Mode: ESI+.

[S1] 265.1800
57.070|544 [C4H9+]  69.070|64 [C5H9+]  76.974|58  96.937|55  109.101|77 [C8H13+]  127.076|106 [C7H11O2+]  128.953|136  131.925|67  149.097|73 [C10H13O+]  179.107|68 [C11H15O2+]  181.122|107 [C11H17O2+]  191.106|171 [C12H15O2+]  193.122|220 [C12H17O2+]  205.122|765 [C13H17O2+]  209.118|292 [C12H17O3+]  219.138|83 [C14H19O2+]  247.169|359 [C16H23O2+]  265.180|999 [C16H25O3+ (precursor)]
What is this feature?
The ion is C16H25O3+. Eluted at 346 s.

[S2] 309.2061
57.070|233 [C4H9+]  165.055|72 [C9H9O3+]  205.086|41  221.117|256 [C13H17O3+]  233.153|55 [C15H21O2+]  249.185|324 [C16H25O2+]  249.210|23  261.148|38  277.180|999 [C17H25O3+]  309.206|27 [C18H29O4+ (precursor)]
Best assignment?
The ion is C18H29O4+. Eluted at 347 s.

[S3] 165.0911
55.055|141 [C4H7+]  67.055|26  109.028|54 [C6H5O2+]  123.044|999 [C7H7O2+]  137.060|53 [C8H9O2+]  165.091|119 [C10H13O2+ (precursor)]
What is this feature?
The ion is C10H13O2+. Eluted at 351 s.

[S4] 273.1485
57.070|671 [C4H9+]  123.044|93 [C7H7O2+]  123.080|389 [C8H11O+]  133.101|86 [C10H13+]  147.080|145 [C10H11O+]  149.096|81 [C10H13O+]  161.096|157 [C11H13O+]  175.075|443 [C11H11O2+]  175.148|95 [C13H19+]  177.091|245 [C11H13O2+]  187.111|86 [C13H15O+]  188.120|93 [C13H16O+•]  189.091|387 [C12H13O2+]  203.143|450 [C14H19O+]  217.085|138 [C13H13O3+]  231.138|806 [C15H19O2+]  245.153|457 [C16H21O2+]  273.148|999 [C17H21O3+ (precursor)]
What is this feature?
The ion is C17H21O3+. May be an in-source fragment. Eluted at 356 s.

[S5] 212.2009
55.055|141 [C4H7+]  57.070|70 [C4H9+]  69.070|221 [C5H9+]  71.086|77 [C5H11+]  81.070|108 [C6H9+]  83.086|120 [C6H11+]  88.076|58 [C4H10NO+]  93.070|65 [C7H9+]  95.086|159 [C7H11+]  97.065|69 [C6H9O+]  97.101|294 [C7H13+]  107.085|63 [C8H11+]  111.117|83 [C8H15+]  114.091|93 [C6H12NO+]  121.101|98  177.164|287 [C13H21+]  195.174|184 [C13H23O+]  212.201|999 [C13H26NO+ (precursor)]
Which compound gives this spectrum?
The ion is C13H26NO+. Eluted at 359 s.

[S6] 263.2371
57.070|497 [C4H9+]  64.978|277  67.054|443 [C5H7+]  69.070|253 [C5H9+]  81.070|760 [C6H9+]  93.070|205 [C7H9+]  95.086|596 [C7H11+]  105.070|156 [C8H9+]  109.101|314 [C8H13+]  121.101|191 [C9H13+]  123.117|313 [C9H15+]  133.101|157 [C10H13+]  189.091|215  207.101|240  222.120|162  235.097|189  245.227|439 [C18H29+]  263.237|999 [C18H31O+ (precursor)]
What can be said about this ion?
The ion is C18H31O+. Eluted at 364 s.

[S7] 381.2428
57.070|999 [C4H9+]  78.919|43  86.900|48  99.027|55  109.101|107 [C8H13+]  124.860|49  132.058|54  149.133|53 [C11H17+]  189.072|47  195.137|124 [C12H19O2+]  211.112|70 [C15H15O+]  239.106|159 [C16H15O2+]  295.169|761 [C20H23O2+]  357.053|59  381.245|95 [C25H33O3+ (precursor)]
Which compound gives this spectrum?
Ion formula probably C25H33O3+. This ion alone may not settle the call. Eluted at 365 s.

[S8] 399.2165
57.070|999 [C4H9+]  64.978|182  95.086|120 [C7H11+]  109.101|273 [C8H13+]  111.080|101 [C7H11O+]  139.076|114 [C8H11O2+]  149.133|136 [C11H17+]  151.148|108 [C11H19+]  167.143|107 [C11H19O+]  195.138|152 [C12H19O2+]  217.085|105 [C13H13O3+]  257.080|205 [C15H13O4+]  273.147|101  295.169|115 [C20H23O2+]  301.143|287 [C18H21O4+]  313.143|496 [C19H21O4+]  315.160|114 [C19H23O4+]  343.153|623 [C20H23O5+]
Identity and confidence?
The ion is C24H31O5+. Eluted at 367 s.

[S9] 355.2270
57.070|93 [C4H9+]  183.080|45 [C13H11O+]  211.075|80 [C14H11O2+]  243.102|946 [C15H15O3+]  299.164|999 [C19H23O3+]  355.227|431 [C23H31O3+ (precursor)]
What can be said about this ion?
The ion is C23H31O3+. Eluted at 371 s.

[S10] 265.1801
57.070|999 [C4H9+]  95.086|37  96.122|28  121.101|39  123.044|36  128.953|41  148.962|28  150.877|30  153.055|94 [C8H9O3+]  181.122|223 [C11H17O2+]  191.107|945 [C12H15O2+]  209.117|245 [C12H17O3+]  209.153|71 [C13H21O2+]  219.176|70  226.037|32  247.169|550 [C16H23O2+]  254.740|37  265.180|190 [C16H25O3+ (precursor)]
What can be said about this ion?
The ion is C16H25O3+. Eluted at 376 s.

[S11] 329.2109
57.070|206 [C4H9+]  81.070|102 [C6H9+]  121.101|64 [C9H13+]  123.117|999 [C9H15+]  133.102|44 [C10H13+]  147.080|40  149.096|141 [C10H13O+]  151.112|87 [C10H15O+]  179.107|283 [C11H15O2+]  189.127|59 [C13H17O+]  245.154|220 [C16H21O2+]  256.168|200  259.170|62  273.123|88  273.148|289 [C17H21O3+]  301.216|100 [C20H29O2+]  311.200|72 [C21H27O2+]  329.214|162 [C21H29O3+ (precursor)]
What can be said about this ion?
The ion is C21H29O3+. Eluted at 377 s.

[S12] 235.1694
57.070|192 [C4H9+]  123.044|15 [C7H7O2+]  167.070|7  173.133|5  179.107|254 [C11H15O2+]  191.143|7  193.122|6  202.099|8  205.086|8  220.109|7  235.169|999 [C15H23O2+ (precursor)]
What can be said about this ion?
The ion is C15H23O2+. Eluted at 379 s.

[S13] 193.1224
57.070|206 [C4H9+]  81.070|10  95.085|8  133.101|12  137.060|345 [C8H9O2+]  147.116|14 [C11H15+]  153.825|9  159.080|19 [C11H11O+]  175.112|70 [C12H15O+]  177.091|38 [C11H13O2+]  193.122|999 [C12H17O2+ (precursor)]
Best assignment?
The ion is C12H17O2+. Eluted at 381 s.

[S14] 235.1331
57.070|772 [C4H9+]  109.065|54 [C7H9O+]  123.044|30  133.101|21  155.070|31  179.107|999 [C11H15O2+]  191.143|22  193.123|27  202.098|28  220.110|31  235.135|436 [C14H19O3+ (precursor)]
What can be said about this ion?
The ion is C14H19O3+. Eluted at 381 s.

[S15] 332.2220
57.070|999 [C4H9+]  121.065|88 [C8H9O+]  121.101|115 [C9H13+]  126.055|117 [C6H8NO2+]  173.096|102 [C12H13O+]  177.127|151 [C12H17O+]  187.112|96 [C13H15O+]  213.127|93 [C15H17O+]  215.143|150 [C15H19O+]  231.139|133 [C15H19O2+]  241.122|83  258.149|105 [C16H20NO2+]  259.133|676 [C16H19O3+]  271.205|125 [C19H27O+]  276.160|515 [C16H22NO3+]  287.200|107 [C19H27O2+]  315.196|524 [C20H27O3+]  332.223|253 [C20H30NO3+ (precursor)]
Which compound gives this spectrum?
The ion is C20H30NO3+. Eluted at 383 s.

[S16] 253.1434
57.070|431 [C4H9+]  69.070|27  81.070|23  97.065|61 [C6H9O+]  109.065|198 [C7H9O+]  111.081|30  125.060|42 [C7H9O2+]  128.161|25  137.132|28  147.116|28  155.070|150 [C8H11O3+]  165.127|338 [C11H17O+]  179.070|164 [C10H11O3+]  193.122|140 [C12H17O2+]  197.081|31  207.138|204 [C13H19O2+]  235.133|999 [C14H19O3+]  253.143|449 [C14H21O4+ (precursor)]
Annotation?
Likely formula C14H20O4 ([M+H]+, ion C14H21O4+). Eluted at 384 s.

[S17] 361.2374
57.070|999 [C4H9+]  155.034|142 [C7H7O4+]  175.112|52 [C12H15O+]  189.055|44 [C11H9O3+]  217.049|92  221.190|56 [C15H25O+]  233.152|59  245.118|104 [C15H17O3+]  249.185|125 [C16H25O2+]  273.111|46  277.179|54  301.180|94 [C19H25O3+]  305.138|54  315.159|49  329.175|318  333.169|46  333.242|67 [C21H33O3+]  361.236|114 [C22H33O4+ (precursor)]
What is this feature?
The ion is C22H33O4+. Eluted at 386 s.

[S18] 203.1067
55.018|23  105.070|35  111.968|40  128.062|21  133.101|44 [C10H13+]  147.081|24  161.096|999 [C11H13O+]  175.112|196 [C12H15O+]  177.214|24  197.951|23  203.107|695 [C13H15O2+ (precursor)]
Best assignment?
The ion is C13H15O2+. Eluted at 386 s.

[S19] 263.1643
57.070|549 [C4H9+]  64.978|102  69.070|50 [C5H9+]  95.085|51 [C7H11+]  109.101|65 [C8H13+]  147.117|54 [C11H15+]  149.132|52 [C11H17+]  175.148|68 [C13H19+]  177.091|113 [C11H13O2+]  189.091|67 [C12H13O2+]  192.114|68  193.159|93 [C13H21O+]  203.107|60 [C13H15O2+]  203.143|80 [C14H19O+]  216.114|48  221.154|906 [C14H21O2+]  245.154|101 [C16H21O2+]  263.164|999 [C16H23O3+ (precursor)]
What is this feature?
The ion is C16H23O3+. Eluted at 388 s.

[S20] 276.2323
69.070|290 [C5H9+]  83.086|245 [C6H11+]  105.070|558 [C8H9+]  117.070|280 [C9H9+]  119.086|590 [C9H11+]  131.085|236 [C10H11+]  133.101|837 [C10H13+]  145.101|223 [C11H13+]  147.117|391 [C11H15+]  159.117|999 [C12H15+]  161.132|462 [C12H17+]  171.117|222  173.133|643 [C13H17+]  185.133|460  199.149|301 [C15H19+]  241.195|876 [C18H25+]  259.206|650 [C18H27O+]  276.232|553 [C18H30NO+ (precursor)]
What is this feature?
Ion formula probably C18H30NO+. Eluted at 390 s.

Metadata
Source given for the study: environmental samples
Instrument: Q Exactive
Study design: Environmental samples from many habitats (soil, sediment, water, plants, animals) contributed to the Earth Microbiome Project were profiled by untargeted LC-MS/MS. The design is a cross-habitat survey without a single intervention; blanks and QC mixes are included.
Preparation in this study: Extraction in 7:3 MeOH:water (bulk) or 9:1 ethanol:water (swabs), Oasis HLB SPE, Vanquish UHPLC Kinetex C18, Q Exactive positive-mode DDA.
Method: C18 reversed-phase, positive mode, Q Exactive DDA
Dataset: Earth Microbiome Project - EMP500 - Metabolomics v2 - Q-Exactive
